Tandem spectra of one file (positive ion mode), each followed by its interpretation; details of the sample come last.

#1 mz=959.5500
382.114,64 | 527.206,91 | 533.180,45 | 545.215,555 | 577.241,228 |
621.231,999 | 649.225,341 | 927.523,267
Not annotated. Retention time: 11.5 min.

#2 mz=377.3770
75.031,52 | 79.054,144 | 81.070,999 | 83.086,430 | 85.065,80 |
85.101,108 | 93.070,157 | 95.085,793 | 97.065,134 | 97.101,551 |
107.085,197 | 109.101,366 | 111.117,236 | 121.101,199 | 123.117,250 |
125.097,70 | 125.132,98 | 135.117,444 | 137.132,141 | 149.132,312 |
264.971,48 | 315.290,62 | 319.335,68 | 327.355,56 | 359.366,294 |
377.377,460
The ion is best explained as C26H49O+. Retention time: 11.2 min.
Assigned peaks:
- 79.054 C6H7+
- 81.070 C6H9+
- 83.086 C6H11+
- 85.065 C5H9O+
- 85.101 C6H13+
- 93.070 C7H9+
- 95.085 C7H11+
- 97.065 C6H9O+
- 97.101 C7H13+
- 107.085 C8H11+
- 109.101 C8H13+
- 111.117 C8H15+
- 123.117 C9H15+
- 125.097 C8H13O+
- 125.132 C9H17+
- 135.117 C10H15+
- 137.132 C10H17+
- 149.132 C11H17+
- 319.335 C23H43+ (loss of C3H6O)
- 359.366 C26H47+ (loss of H2O)
- 377.377 C26H49O+ (precursor)

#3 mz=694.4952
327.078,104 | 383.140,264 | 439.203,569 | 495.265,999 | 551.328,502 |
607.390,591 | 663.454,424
Unassigned. Retention time: 11.8 min.

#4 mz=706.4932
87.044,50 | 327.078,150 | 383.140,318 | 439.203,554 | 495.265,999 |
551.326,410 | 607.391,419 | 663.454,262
Unassigned. Retention time: 11.8 min.

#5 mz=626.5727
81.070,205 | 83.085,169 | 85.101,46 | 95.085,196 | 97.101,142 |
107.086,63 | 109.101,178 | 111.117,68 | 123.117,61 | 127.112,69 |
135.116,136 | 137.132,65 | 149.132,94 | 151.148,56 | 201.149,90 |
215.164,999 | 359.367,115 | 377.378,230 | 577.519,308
Ion C38H76NO5+, likely [M+NH4]+ of C38H72O5; structure open. Class: Glycerolipids. (p = 0.99). Retention time: 12.9 min.
Assigned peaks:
- 81.070 C6H9+
- 83.085 C6H11+
- 85.101 C6H13+
- 95.085 C7H11+
- 97.101 C7H13+
- 107.086 C8H11+
- 109.101 C8H13+
- 111.117 C8H15+
- 123.117 C9H15+
- 127.112 C8H15O+
- 135.116 C10H15+
- 137.132 C10H17+
- 149.132 C11H17+
- 151.148 C11H19+
- 201.149 C11H21O3+
- 215.164 C12H23O3+
- 377.378 C26H49O+
- 577.519 C37H69O4+ (loss of CH7NO)

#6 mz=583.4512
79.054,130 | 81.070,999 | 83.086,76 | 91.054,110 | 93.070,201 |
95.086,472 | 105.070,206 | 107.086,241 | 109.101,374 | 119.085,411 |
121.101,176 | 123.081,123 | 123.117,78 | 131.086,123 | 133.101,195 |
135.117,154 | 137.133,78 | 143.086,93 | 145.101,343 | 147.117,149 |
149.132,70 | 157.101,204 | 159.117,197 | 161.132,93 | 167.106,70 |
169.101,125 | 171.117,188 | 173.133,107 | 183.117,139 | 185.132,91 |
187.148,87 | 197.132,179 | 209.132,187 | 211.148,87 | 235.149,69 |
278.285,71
Precursor ion composition C41H59O2+; no structure assigned. Retention time: 11.2 min.
Assigned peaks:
- 79.054 C6H7+
- 81.070 C6H9+
- 83.086 C6H11+
- 91.054 C7H7+
- 93.070 C7H9+
- 95.086 C7H11+
- 105.070 C8H9+
- 107.086 C8H11+
- 109.101 C8H13+
- 119.085 C9H11+
- 123.081 C8H11O+
- 123.117 C9H15+
- 131.086 C10H11+
- 133.101 C10H13+
- 135.117 C10H15+
- 137.133 C10H17+
- 143.086 C11H11+
- 145.101 C11H13+
- 147.117 C11H15+
- 149.132 C11H17+
- 157.101 C12H13+
- 159.117 C12H15+
- 161.132 C12H17+
- 167.106 C10H15O2+
- 169.101 C13H13+
- 171.117 C13H15+
- 173.133 C13H17+
- 183.117 C14H15+
- 185.132 C14H17+
- 187.148 C14H19+
- 197.132 C15H17+
- 209.132 C16H17+
- 211.148 C16H19+
- 235.149 C18H19+

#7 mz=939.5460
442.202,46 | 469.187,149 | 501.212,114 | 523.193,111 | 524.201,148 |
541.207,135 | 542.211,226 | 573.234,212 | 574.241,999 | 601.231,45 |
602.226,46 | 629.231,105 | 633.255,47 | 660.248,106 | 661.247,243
Unassigned. Retention time: 11.9 min.

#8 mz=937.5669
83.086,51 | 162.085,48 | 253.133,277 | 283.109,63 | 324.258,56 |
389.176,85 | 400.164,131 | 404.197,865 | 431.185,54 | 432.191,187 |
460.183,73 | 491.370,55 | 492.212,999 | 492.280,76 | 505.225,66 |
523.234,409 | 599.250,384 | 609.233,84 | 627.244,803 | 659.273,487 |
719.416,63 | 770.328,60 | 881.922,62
No confident match or formula. Retention time: 11.4 min.

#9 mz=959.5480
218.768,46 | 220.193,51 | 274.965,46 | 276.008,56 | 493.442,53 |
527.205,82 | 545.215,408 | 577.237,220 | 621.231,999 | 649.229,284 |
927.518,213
Unassigned. Retention time: 11.4 min.

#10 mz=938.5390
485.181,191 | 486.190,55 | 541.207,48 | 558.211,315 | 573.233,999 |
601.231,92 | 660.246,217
Unknown. Retention time: 12.1 min.

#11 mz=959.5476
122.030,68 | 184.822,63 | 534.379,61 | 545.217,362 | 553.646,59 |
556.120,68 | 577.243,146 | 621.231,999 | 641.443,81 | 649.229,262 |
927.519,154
Unknown. Retention time: 11.5 min.

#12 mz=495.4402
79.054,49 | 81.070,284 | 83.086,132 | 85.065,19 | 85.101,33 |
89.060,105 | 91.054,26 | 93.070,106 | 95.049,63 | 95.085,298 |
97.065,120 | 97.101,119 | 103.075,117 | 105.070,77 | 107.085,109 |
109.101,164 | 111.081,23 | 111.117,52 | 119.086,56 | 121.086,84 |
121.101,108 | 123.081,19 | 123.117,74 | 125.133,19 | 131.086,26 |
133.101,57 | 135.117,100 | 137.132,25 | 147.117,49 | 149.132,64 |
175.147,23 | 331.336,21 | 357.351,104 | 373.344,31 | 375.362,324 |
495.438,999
Ion formula probably C31H59O4+. (p = 0.63). Retention time: 10.6 min.
Assigned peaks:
- 79.054 C6H7+
- 81.070 C6H9+
- 83.086 C6H11+
- 85.065 C5H9O+
- 85.101 C6H13+
- 91.054 C7H7+
- 93.070 C7H9+
- 95.049 C6H7O+
- 95.085 C7H11+
- 97.065 C6H9O+
- 97.101 C7H13+
- 103.075 C5H11O2+
- 105.070 C8H9+
- 107.085 C8H11+
- 109.101 C8H13+
- 111.081 C7H11O+
- 111.117 C8H15+
- 119.086 C9H11+
- 123.081 C8H11O+
- 123.117 C9H15+
- 125.133 C9H17+
- 131.086 C10H11+
- 133.101 C10H13+
- 135.117 C10H15+
- 137.132 C10H17+
- 147.117 C11H15+
- 149.132 C11H17+
- 175.147 C13H19+
- 331.336 C24H43+ (loss of C7H16O4)
- 375.362 C26H47O+ (loss of C5H12O3)
- 495.438 C31H59O4+ (precursor)

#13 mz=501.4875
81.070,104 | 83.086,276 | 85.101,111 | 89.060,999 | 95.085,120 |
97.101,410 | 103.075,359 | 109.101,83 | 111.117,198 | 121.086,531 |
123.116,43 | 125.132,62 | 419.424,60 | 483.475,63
Composition C31H65O4+; not identified further. (p = 0.96). Retention time: 11.5 min.
Assigned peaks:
- 81.070 C6H9+
- 83.086 C6H11+
- 85.101 C6H13+
- 95.085 C7H11+
- 97.101 C7H13+
- 103.075 C5H11O2+
- 109.101 C8H13+
- 111.117 C8H15+
- 123.116 C9H15+
- 125.132 C9H17+
- 419.424 C29H55O+ (loss of C2H10O3)
- 483.475 C31H63O3+ (loss of H2O)

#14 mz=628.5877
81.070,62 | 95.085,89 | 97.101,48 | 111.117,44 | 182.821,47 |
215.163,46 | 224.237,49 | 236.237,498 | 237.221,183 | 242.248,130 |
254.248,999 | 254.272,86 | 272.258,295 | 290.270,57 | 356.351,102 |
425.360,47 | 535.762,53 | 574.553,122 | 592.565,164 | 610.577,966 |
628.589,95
Ion C38H78NO5+, likely [M+H]+ of C38H77NO5; structure open. (p = 0.97). Retention time: 12.9 min.
Assigned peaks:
- 81.070 C6H9+
- 95.085 C7H11+
- 97.101 C7H13+
- 111.117 C8H15+
- 224.237 C15H30N+
- 236.237 C16H30N+
- 237.221 C16H29O+
- 242.248 C15H32NO+
- 254.248 C16H32NO+
- 272.258 C16H34NO2+
- 290.270 C16H36NO3+
- 574.553 C38H72NO2+ (loss of 3 H2O)
- 592.565 C38H74NO3+ (loss of 2 H2O)
- 610.577 C38H76NO4+ (loss of H2O)
- 628.589 C38H78NO5+ (precursor)

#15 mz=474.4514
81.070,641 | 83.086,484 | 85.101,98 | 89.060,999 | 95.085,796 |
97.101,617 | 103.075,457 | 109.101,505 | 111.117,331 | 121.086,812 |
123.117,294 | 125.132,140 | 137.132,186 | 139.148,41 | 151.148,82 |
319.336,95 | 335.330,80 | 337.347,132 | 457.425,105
Ion C28H60NO4+, likely [M+NH4]+ of C28H56O4; structure open. (p = 0.98). Retention time: 10.5 min.
Assigned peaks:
- 81.070 C6H9+
- 83.086 C6H11+
- 85.101 C6H13+
- 95.085 C7H11+
- 97.101 C7H13+
- 103.075 C5H11O2+
- 109.101 C8H13+
- 111.117 C8H15+
- 123.117 C9H15+
- 125.132 C9H17+
- 137.132 C10H17+
- 139.148 C10H19+
- 151.148 C11H19+
- 457.425 C28H57O4+ (loss of NH3)

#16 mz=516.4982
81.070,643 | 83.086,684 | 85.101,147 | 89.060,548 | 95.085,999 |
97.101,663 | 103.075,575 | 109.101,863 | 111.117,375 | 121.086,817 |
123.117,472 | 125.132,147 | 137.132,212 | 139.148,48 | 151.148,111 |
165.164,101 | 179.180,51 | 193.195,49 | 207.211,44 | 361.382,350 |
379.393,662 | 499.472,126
Ion C31H66NO4+, likely [M+NH4]+ of C31H62O4; structure open. (p = 0.96). Retention time: 11.3 min.
Assigned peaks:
- 81.070 C6H9+
- 83.086 C6H11+
- 85.101 C6H13+
- 95.085 C7H11+
- 97.101 C7H13+
- 103.075 C5H11O2+
- 109.101 C8H13+
- 111.117 C8H15+
- 123.117 C9H15+
- 125.132 C9H17+
- 137.132 C10H17+
- 139.148 C10H19+
- 151.148 C11H19+
- 165.164 C12H21+
- 179.180 C13H23+
- 193.195 C14H25+
- 207.211 C15H27+
- 499.472 C31H63O4+ (loss of NH3)

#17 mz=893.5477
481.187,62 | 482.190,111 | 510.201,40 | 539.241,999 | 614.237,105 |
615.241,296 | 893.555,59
Not annotated. Retention time: 12.0 min.

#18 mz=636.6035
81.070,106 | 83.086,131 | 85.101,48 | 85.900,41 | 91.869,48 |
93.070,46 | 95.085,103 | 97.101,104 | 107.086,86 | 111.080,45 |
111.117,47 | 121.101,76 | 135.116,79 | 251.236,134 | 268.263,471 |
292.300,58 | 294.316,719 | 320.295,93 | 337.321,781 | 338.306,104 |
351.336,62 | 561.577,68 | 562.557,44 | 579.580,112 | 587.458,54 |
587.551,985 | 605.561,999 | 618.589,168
Formula only (level 4): C39H77N3O3, [M+H]+. Retention time: 12.1 min.
Assigned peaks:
- 81.070 C6H9+
- 83.086 C6H11+
- 85.101 C6H13+
- 93.070 C7H9+
- 95.085 C7H11+
- 97.101 C7H13+
- 107.086 C8H11+
- 111.080 C7H11O+
- 111.117 C8H15+
- 135.116 C10H15+
- 251.236 C17H31O+
- 268.263 C17H34NO+
- 292.300 C20H38N+
- 294.316 C20H40N+
- 320.295 C21H38NO+
- 337.321 C21H41N2O+
- 338.306 C21H40NO2+
- 351.336 C22H43N2O+
- 562.557 C37H72NO2+ (loss of C2H6N2O)
- 579.580 C37H75N2O2+ (loss of C2H3NO)
- 587.551 C38H71N2O2+ (loss of CH7NO)
- 605.561 C38H73N2O3+ (loss of CH5N)

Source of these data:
Source given for the study: intertidal stromatolite eubacteria ensemble
Instrument: Q Exactive
Preparation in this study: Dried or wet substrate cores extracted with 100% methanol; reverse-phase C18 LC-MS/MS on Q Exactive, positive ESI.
Material: stromatolite substrate core
Extract: methanol (100%)
Method: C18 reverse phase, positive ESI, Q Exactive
Time: day 2
Setting: Lower of pool
Core depth: bottom
Title: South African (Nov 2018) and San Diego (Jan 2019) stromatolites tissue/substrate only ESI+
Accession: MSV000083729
